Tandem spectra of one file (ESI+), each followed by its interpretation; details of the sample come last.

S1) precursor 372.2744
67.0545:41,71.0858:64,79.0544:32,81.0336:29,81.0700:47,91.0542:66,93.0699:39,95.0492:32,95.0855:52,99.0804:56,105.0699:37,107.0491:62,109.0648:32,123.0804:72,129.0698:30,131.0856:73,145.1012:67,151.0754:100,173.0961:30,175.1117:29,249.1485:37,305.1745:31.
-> Ion C20H38NO5+, likely [M+NH4]+ of C20H34O5; structure open. Confidence 0.98. RT 224 s.
Peaks: m/z 67.0545 C5H7+ | m/z 71.0858 C5H11+ | m/z 79.0544 C6H7+ | m/z 81.0336 C5H5O+ | m/z 81.0700 C6H9+ | m/z 91.0542 C7H7+ | m/z 93.0699 C7H9+ | m/z 95.0492 C6H7O+ | m/z 95.0855 C7H11+ | m/z 99.0804 C6H11O+ | m/z 105.0699 C8H9+ | m/z 107.0491 C7H7O+ | m/z 109.0648 C7H9O+ | m/z 123.0804 C8H11O+ | m/z 129.0698 C10H9+ | m/z 131.0856 C10H11+ | m/z 145.1012 C11H13+ | m/z 151.0754 C9H11O2+ | m/z 173.0961 C12H13O+ | m/z 175.1117 C12H15O+
Chance of each structure for C20H34O5 [M+NH4]+: 0.05 CCCCCC(=O)CCC1C(O)CC(=O)C1CCC(C)CC(=O)OC | 0.05 13,14-dihydro-15-keto Prostaglandin E1, CCCCCC(=O)CCC1C(O)CC(=O)C1CCCCCCC(=O)O | 0.90 none of these

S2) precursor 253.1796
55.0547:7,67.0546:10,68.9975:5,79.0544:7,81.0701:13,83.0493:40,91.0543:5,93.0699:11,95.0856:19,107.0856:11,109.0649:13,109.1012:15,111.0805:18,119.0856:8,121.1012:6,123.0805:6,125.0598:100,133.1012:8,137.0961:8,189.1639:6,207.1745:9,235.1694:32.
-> Ion formula C15H25O3+; adduct and structure open. Confidence 1.00. RT 226 s.
Peaks: m/z 55.0547 C4H7+ | m/z 67.0546 C5H7+ | m/z 68.9975 C3HO2+ | m/z 79.0544 C6H7+ | m/z 81.0701 C6H9+ | m/z 83.0493 C5H7O+ | m/z 91.0543 C7H7+ | m/z 93.0699 C7H9+ | m/z 95.0856 C7H11+ | m/z 107.0856 C8H11+ | m/z 109.0649 C7H9O+ | m/z 109.1012 C8H13+ | m/z 111.0805 C7H11O+ | m/z 119.0856 C9H11+ | m/z 121.1012 C9H13+ | m/z 123.0805 C8H11O+ | m/z 125.0598 C7H9O2+ | m/z 133.1012 C10H13+ | m/z 137.0961 C9H13O+ | m/z 189.1639 C14H21+ (CH2O2 + H2O lost) | m/z 207.1745 C14H23O+ (CH2O2 lost) | m/z 235.1694 C15H23O2+ (H2O lost)

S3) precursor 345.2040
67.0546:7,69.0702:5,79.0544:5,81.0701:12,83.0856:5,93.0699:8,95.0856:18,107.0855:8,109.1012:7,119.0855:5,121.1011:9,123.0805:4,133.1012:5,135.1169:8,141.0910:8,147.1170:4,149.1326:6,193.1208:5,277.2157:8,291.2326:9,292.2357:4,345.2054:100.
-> Ion formula C21H29O4+; adduct and structure open. This ion alone may not settle the call. Confidence 0.94. RT 226 s.
Peaks: m/z 67.0546 C5H7+ | m/z 69.0702 C5H9+ | m/z 79.0544 C6H7+ | m/z 81.0701 C6H9+ | m/z 83.0856 C6H11+ | m/z 93.0699 C7H9+ | m/z 95.0856 C7H11+ | m/z 107.0855 C8H11+ | m/z 109.1012 C8H13+ | m/z 119.0855 C9H11+ | m/z 121.1011 C9H13+ | m/z 123.0805 C8H11O+ | m/z 133.1012 C10H13+ | m/z 135.1169 C10H15+ | m/z 141.0910 C8H13O2+ | m/z 147.1170 C11H15+ | m/z 149.1326 C11H17+ | m/z 345.2054 precursor

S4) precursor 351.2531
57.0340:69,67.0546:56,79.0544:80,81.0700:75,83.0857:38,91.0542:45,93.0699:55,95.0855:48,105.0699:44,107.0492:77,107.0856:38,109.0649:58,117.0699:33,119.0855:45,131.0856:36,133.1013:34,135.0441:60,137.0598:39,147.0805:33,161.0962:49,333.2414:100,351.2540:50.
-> Ion formula C21H35O4+; adduct and structure open. Confidence 1.00. RT 226 s.
Peaks: m/z 57.0340 C3H5O+ | m/z 67.0546 C5H7+ | m/z 79.0544 C6H7+ | m/z 81.0700 C6H9+ | m/z 83.0857 C6H11+ | m/z 91.0542 C7H7+ | m/z 93.0699 C7H9+ | m/z 95.0855 C7H11+ | m/z 105.0699 C8H9+ | m/z 107.0492 C7H7O+ | m/z 107.0856 C8H11+ | m/z 109.0649 C7H9O+ | m/z 117.0699 C9H9+ | m/z 119.0855 C9H11+ | m/z 131.0856 C10H11+ | m/z 133.1013 C10H13+ | m/z 135.0441 C8H7O2+ | m/z 137.0598 C8H9O2+ | m/z 147.0805 C10H11O+ | m/z 161.0962 C11H13O+ | m/z 333.2414 C21H33O3+ (H2O lost) | m/z 351.2540 precursor

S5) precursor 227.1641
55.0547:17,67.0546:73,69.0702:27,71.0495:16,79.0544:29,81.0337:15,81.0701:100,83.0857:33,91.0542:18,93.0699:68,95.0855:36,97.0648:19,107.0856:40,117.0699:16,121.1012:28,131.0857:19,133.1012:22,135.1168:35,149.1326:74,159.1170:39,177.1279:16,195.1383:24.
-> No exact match. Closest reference: Dodecanedioic acid, O=C(O)CCCCCCCCCCC(=O)O ([M+H-H2O]+ 213.1485), shifted by +14.0157 (+CH2). Ion formula C13H23O3+. The scaffold is a hypothesis. RT 227 s.
Peaks: m/z 55.0547 C4H7+ | m/z 67.0546 C5H7+ | m/z 69.0702 C5H9+ | m/z 71.0495 C4H7O+ | m/z 79.0544 C6H7+ | m/z 81.0701 C6H9+ | m/z 83.0857 C6H11+ | m/z 91.0542 C7H7+ | m/z 93.0699 C7H9+ | m/z 95.0855 C7H11+ | m/z 97.0648 C6H9O+ | m/z 107.0856 C8H11+ | m/z 117.0699 C9H9+ | m/z 121.1012 C9H13+ | m/z 131.0857 C10H11+ (C3H12O3 lost) | m/z 133.1012 C10H13+ (C3H10O3 lost) | m/z 135.1168 C10H15+ (C3H8O3 lost) | m/z 149.1326 C11H17+ (C2H6O3 lost) | m/z 159.1170 C12H15+ (CH8O3 lost)

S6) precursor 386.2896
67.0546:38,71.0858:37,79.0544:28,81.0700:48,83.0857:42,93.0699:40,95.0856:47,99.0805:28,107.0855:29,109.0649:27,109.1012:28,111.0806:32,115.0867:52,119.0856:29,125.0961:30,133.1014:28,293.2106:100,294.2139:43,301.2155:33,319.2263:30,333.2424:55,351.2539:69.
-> Ion C21H40NO5+, likely [M+NH4]+ of C21H36O5; structure open. Confidence 0.92. RT 227 s.
Peaks: m/z 67.0546 C5H7+ | m/z 71.0858 C5H11+ | m/z 79.0544 C6H7+ | m/z 81.0700 C6H9+ | m/z 83.0857 C6H11+ | m/z 93.0699 C7H9+ | m/z 95.0856 C7H11+ | m/z 99.0805 C6H11O+ | m/z 107.0855 C8H11+ | m/z 109.0649 C7H9O+ | m/z 109.1012 C8H13+ | m/z 111.0806 C7H11O+ | m/z 119.0856 C9H11+ | m/z 125.0961 C8H13O+ | m/z 133.1014 C10H13+ | m/z 293.2106 C18H29O3+ (C3H11NO2 lost) | m/z 301.2155 C20H29O2+ (CH11NO3 lost) | m/z 319.2263 C20H31O3+ (CH9NO2 lost) | m/z 333.2424 C21H33O3+ (2 H2O + NH3 lost) | m/z 351.2539 C21H35O4+ (H2O + NH3 lost)
Chance of each structure for C21H36O5 [M+NH4]+: 0.07 CCCCCC(O)C=CC1C(O)CC(=O)C1CCCCCCC(=O)OC | 0.06 15(S)-15-methyl Prostaglandin E1, CCCCCC(C)(O)C=CC1C(O)CC(=O)C1CCCCCCC(=O)O | 0.87 none of these

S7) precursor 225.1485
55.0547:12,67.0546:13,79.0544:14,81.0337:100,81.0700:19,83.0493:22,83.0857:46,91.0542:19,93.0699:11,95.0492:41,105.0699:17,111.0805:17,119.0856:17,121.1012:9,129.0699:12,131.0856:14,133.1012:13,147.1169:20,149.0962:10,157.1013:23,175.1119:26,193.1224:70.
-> Ion C13H21O3+, likely [M+H]+ of C13H20O3; structure open. Confidence 0.98. RT 227 s.
Peaks: m/z 55.0547 C4H7+ | m/z 67.0546 C5H7+ | m/z 79.0544 C6H7+ | m/z 81.0337 C5H5O+ | m/z 81.0700 C6H9+ | m/z 83.0493 C5H7O+ | m/z 83.0857 C6H11+ | m/z 91.0542 C7H7+ | m/z 93.0699 C7H9+ | m/z 95.0492 C6H7O+ | m/z 105.0699 C8H9+ | m/z 111.0805 C7H11O+ | m/z 119.0856 C9H11+ | m/z 121.1012 C9H13+ | m/z 129.0699 C10H9+ (C3H12O3 lost) | m/z 131.0856 C10H11+ (C3H10O3 lost) | m/z 133.1012 C10H13+ (C3H8O3 lost) | m/z 147.1169 C11H15+ (C2H6O3 lost) | m/z 149.0962 C10H13O+ (C3H8O2 lost) | m/z 157.1013 C12H13+ (CH8O3 lost) | m/z 175.1119 C12H15O+ (CH6O2 lost) | m/z 193.1224 C12H17O2+ (CH4O lost)
Chance of each structure for C13H20O3 [M+H]+: 0.18 methyl 8-(furan-2-yl)octanoate, COC(=O)CCCCCCCc1ccco1 | 0.82 none of these

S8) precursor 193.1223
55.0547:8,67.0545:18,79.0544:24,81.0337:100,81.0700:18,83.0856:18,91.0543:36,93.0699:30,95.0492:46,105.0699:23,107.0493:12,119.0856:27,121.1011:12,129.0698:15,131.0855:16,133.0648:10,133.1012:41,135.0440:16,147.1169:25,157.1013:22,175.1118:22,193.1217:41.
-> Ion formula C12H17O2+; adduct and structure open. Possibly formed in the source. Confidence 1.00. May be an in-source fragment of S7. RT 228 s.
Peaks: m/z 55.0547 C4H7+ | m/z 67.0545 C5H7+ | m/z 79.0544 C6H7+ | m/z 81.0337 C5H5O+ | m/z 81.0700 C6H9+ | m/z 83.0856 C6H11+ | m/z 91.0543 C7H7+ | m/z 93.0699 C7H9+ | m/z 95.0492 C6H7O+ (C6H10O lost) | m/z 105.0699 C8H9+ (C4H8O2 lost) | m/z 107.0493 C7H7O+ (C5H10O lost) | m/z 119.0856 C9H11+ (C3H6O2 lost) | m/z 121.1011 C9H13+ (C3H4O2 lost) | m/z 129.0698 C10H9+ (C2H8O2 lost) | m/z 131.0855 C10H11+ (C2H6O2 lost) | m/z 133.0648 C9H9O+ (C3H8O lost) | m/z 133.1012 C10H13+ (C2H4O2 lost) | m/z 135.0440 C8H7O2+ (C4H10 lost) | m/z 147.1169 C11H15+ (CH2O2 lost) | m/z 157.1013 C12H13+ (2 H2O lost) | m/z 175.1118 C12H15O+ (H2O lost) | m/z 193.1217 precursor

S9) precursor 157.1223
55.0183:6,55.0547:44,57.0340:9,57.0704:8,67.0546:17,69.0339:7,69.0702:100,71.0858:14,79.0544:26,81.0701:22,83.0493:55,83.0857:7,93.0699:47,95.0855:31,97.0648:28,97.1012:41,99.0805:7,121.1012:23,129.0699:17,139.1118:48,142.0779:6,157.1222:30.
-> Ion formula C9H17O2+; adduct and structure open. Class: Lactones. Confidence 1.00. RT 228 s.
Peaks: m/z 55.0183 C3H3O+ | m/z 55.0547 C4H7+ | m/z 57.0340 C3H5O+ | m/z 57.0704 C4H9+ | m/z 67.0546 C5H7+ (C4H10O2 lost) | m/z 69.0339 C4H5O+ (C5H12O lost) | m/z 69.0702 C5H9+ (C4H8O2 lost) | m/z 71.0858 C5H11+ (C4H6O2 lost) | m/z 79.0544 C6H7+ (C3H10O2 lost) | m/z 81.0701 C6H9+ (C3H8O2 lost) | m/z 83.0493 C5H7O+ (C4H10O lost) | m/z 83.0857 C6H11+ (C3H6O2 lost) | m/z 93.0699 C7H9+ (C2H8O2 lost) | m/z 95.0855 C7H11+ (C2H6O2 lost) | m/z 97.0648 C6H9O+ (C3H8O lost) | m/z 97.1012 C7H13+ (C2H4O2 lost) | m/z 99.0805 C6H11O+ (C3H6O lost) | m/z 121.1012 C9H13+ (2 H2O lost) | m/z 139.1118 C9H15O+ (H2O lost) | m/z 157.1222 precursor

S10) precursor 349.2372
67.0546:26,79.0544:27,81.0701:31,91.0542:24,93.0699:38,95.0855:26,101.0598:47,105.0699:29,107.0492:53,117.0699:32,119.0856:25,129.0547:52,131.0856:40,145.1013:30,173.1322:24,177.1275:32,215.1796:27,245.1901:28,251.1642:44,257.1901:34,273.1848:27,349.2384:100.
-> Ion formula C21H33O4+; adduct and structure open. Confidence 1.00. RT 229 s.
Peaks: m/z 67.0546 C5H7+ | m/z 79.0544 C6H7+ | m/z 81.0701 C6H9+ | m/z 91.0542 C7H7+ | m/z 93.0699 C7H9+ | m/z 95.0855 C7H11+ | m/z 101.0598 C5H9O2+ | m/z 105.0699 C8H9+ | m/z 107.0492 C7H7O+ | m/z 117.0699 C9H9+ | m/z 119.0856 C9H11+ | m/z 129.0547 C6H9O3+ | m/z 131.0856 C10H11+ | m/z 145.1013 C11H13+ | m/z 173.1322 C13H17+ | m/z 177.1275 C12H17O+ | m/z 215.1796 C16H23+ | m/z 245.1901 C17H25O+ | m/z 251.1642 C15H23O3+ (C6H10O lost) | m/z 257.1901 C18H25O+ (C3H8O3 lost) | m/z 273.1848 C18H25O2+ (C3H8O2 lost) | m/z 349.2384 precursor

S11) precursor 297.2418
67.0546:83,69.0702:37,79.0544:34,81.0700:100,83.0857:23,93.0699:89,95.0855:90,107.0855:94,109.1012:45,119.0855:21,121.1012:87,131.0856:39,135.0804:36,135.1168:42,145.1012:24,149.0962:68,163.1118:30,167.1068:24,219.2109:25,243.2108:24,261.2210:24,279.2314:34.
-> Ion formula C18H33O3+; adduct and structure open. Confidence 1.00. RT 230 s.
Peaks: m/z 67.0546 C5H7+ | m/z 69.0702 C5H9+ | m/z 79.0544 C6H7+ | m/z 81.0700 C6H9+ | m/z 83.0857 C6H11+ | m/z 93.0699 C7H9+ | m/z 95.0855 C7H11+ | m/z 107.0855 C8H11+ | m/z 109.1012 C8H13+ | m/z 119.0855 C9H11+ | m/z 121.1012 C9H13+ | m/z 131.0856 C10H11+ | m/z 135.0804 C9H11O+ | m/z 135.1168 C10H15+ | m/z 145.1012 C11H13+ | m/z 149.0962 C10H13O+ | m/z 163.1118 C11H15O+ | m/z 167.1068 C10H15O2+ | m/z 219.2109 C16H27+ (C2H6O3 lost) | m/z 243.2108 C18H27+ (3 H2O lost) | m/z 261.2210 C18H29O+ (2 H2O lost) | m/z 279.2314 C18H31O2+ (H2O lost)

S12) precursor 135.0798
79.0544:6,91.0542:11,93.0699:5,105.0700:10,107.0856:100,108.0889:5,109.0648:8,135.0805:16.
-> Ion formula C9H11O+; adduct and structure open. Class: Benzene and substituted derivatives. Confidence 1.00. RT 231 s.
Peaks: m/z 79.0544 C6H7+ (C3H4O lost) | m/z 91.0542 C7H7+ (C2H4O lost) | m/z 93.0699 C7H9+ (C2H2O lost) | m/z 105.0700 C8H9+ (CH2O lost) | m/z 107.0856 C8H11+ (CO lost) | m/z 109.0648 C7H9O+ (C2H2 lost) | m/z 135.0805 precursor

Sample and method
Source given for the study: environmental samples
Instrument: Q Exactive
Study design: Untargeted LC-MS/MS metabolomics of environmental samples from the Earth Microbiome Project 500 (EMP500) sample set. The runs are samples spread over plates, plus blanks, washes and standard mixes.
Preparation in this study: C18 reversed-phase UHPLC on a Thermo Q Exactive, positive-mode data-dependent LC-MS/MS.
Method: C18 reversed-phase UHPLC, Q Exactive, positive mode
Study: EMP 500 Metabolomics
Repository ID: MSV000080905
